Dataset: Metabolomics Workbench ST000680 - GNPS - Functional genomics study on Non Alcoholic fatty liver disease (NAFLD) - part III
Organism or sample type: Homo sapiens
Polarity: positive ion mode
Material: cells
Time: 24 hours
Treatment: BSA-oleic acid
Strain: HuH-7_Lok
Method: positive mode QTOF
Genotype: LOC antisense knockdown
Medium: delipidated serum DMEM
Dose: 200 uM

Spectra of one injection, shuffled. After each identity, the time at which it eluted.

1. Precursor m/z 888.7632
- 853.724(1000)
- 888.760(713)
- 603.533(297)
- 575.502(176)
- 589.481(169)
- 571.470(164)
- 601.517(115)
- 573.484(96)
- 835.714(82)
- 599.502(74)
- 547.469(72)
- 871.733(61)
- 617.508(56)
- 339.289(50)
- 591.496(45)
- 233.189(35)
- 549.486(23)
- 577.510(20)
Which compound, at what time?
Likely formula C55H98O7 ([M+NH4]+, ion C55H102NO7+). Likely class: Glycerolipids. RT 9.1 min.

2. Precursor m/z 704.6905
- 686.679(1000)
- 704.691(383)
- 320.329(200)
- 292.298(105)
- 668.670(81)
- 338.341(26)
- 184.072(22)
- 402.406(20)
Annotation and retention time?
Likely formula C46H89NO3 ([M+H]+, ion C46H90NO3+). RT 9.3 min.

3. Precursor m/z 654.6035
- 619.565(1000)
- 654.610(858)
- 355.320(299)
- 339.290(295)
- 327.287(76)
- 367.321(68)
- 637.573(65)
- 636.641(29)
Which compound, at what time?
Lipid: DG 18:1_19:0 (C40H76O5, [M+NH4]+). RT 8.6 min.

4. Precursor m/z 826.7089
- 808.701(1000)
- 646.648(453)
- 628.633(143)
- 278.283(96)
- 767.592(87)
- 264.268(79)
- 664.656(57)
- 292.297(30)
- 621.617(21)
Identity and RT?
Likely formula C49H95NO8 ([M+H]+, ion C49H96NO8+). Likely class: Sphingolipids. RT 8.6 min.

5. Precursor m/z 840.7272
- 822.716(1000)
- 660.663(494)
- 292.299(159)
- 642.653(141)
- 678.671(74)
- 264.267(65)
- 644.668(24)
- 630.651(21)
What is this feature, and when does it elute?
Likely formula C50H97NO8 ([M+H]+, ion C50H98NO8+). Likely class: Sphingolipids. RT 8.8 min.

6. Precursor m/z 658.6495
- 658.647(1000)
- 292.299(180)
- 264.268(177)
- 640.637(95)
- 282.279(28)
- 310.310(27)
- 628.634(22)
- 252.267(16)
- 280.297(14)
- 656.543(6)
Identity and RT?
The ion is C44H84NO2+. Likely class: Sphingolipids. RT 8.9 min.

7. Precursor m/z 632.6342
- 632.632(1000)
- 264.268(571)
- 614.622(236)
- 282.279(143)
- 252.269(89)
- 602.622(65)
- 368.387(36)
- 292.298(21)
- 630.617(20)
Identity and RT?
The ion is C42H82NO2+. RT 8.9 min.

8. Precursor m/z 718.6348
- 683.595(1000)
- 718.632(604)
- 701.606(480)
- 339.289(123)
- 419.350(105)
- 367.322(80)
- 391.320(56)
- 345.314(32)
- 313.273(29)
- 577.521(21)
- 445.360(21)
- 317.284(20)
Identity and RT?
Tentative composition C45H84NO5+. RT 8.8 min.

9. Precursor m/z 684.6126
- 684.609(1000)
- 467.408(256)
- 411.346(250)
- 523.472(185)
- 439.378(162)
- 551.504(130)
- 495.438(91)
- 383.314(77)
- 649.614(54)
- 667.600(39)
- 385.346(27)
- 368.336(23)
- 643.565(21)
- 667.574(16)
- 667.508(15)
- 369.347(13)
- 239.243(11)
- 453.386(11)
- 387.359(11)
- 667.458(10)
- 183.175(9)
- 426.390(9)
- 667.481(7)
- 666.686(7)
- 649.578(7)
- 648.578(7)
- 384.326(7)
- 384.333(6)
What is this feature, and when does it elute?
triacylglycerol; TG 38:0; C41H78O6; [M+NH4]+. RT 9.1 min.

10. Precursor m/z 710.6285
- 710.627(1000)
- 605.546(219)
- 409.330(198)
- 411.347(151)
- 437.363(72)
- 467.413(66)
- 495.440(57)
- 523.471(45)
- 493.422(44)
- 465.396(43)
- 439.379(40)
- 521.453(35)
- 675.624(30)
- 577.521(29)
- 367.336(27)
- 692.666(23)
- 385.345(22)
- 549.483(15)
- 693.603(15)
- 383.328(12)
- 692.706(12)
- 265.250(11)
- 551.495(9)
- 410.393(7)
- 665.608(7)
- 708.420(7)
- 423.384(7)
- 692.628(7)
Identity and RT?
[M+NH4]+ of TG 40:1, C43H80O6 (rule-based lipid annotation). RT 9.3 min.

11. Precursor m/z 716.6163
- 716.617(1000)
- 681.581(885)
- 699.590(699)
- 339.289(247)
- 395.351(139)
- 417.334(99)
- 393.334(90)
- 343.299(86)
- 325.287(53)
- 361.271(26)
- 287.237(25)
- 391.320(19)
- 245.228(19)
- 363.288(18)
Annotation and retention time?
[M+NH4]+ of DG 42:5, C45H78O5 (rule-based lipid annotation). Sum composition; the individual chains are not resolved. RT 8.5 min.

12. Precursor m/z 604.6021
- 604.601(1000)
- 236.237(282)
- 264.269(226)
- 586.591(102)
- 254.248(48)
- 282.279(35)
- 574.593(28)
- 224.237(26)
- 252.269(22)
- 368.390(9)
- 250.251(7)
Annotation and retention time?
The ion is C40H78NO2+. Likely class: Sphingolipids. RT 8.5 min.

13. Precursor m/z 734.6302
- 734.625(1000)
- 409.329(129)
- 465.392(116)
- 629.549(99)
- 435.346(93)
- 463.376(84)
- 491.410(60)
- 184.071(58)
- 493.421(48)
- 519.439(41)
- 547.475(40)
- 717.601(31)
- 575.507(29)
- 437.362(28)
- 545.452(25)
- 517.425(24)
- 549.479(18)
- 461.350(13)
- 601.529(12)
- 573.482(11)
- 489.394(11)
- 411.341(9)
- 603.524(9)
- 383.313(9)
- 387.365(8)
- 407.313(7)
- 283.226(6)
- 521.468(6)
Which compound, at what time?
Lipid: TG 42:3 (C45H80O6, [M+NH4]+). RT 9.1 min.

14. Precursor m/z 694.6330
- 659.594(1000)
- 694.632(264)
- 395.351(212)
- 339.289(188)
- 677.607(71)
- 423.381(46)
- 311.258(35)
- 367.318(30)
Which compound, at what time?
Fragments are those of a diacylglycerol. Mass fits DG 18:1_22:1, C43H80O5, as [M+NH4]+. RT 8.9 min.

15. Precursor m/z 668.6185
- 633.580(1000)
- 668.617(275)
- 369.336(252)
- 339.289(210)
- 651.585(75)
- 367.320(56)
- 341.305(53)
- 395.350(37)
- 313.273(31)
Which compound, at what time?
DG 18:1_20:0, C41H78O5, [M+NH4]+; diacylglycerol by its class-specific fragments. Double-bond positions are not determined. RT 8.9 min.

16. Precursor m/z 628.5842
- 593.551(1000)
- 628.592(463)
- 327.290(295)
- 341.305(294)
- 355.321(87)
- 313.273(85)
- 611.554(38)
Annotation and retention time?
Head-group and chain ions give diacylglycerol: DG 17:0_18:0, C38H74O5, [M+NH4]+. Branching and the place of the chain on the backbone are not determined. RT 8.5 min.

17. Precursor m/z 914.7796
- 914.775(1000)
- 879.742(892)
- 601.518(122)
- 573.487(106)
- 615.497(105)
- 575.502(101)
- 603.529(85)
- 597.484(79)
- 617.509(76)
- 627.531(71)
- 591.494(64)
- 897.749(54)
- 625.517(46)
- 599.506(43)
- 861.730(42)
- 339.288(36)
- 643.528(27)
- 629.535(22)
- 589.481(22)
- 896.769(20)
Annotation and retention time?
Tentative composition C57H104NO7+. RT 9.2 min.
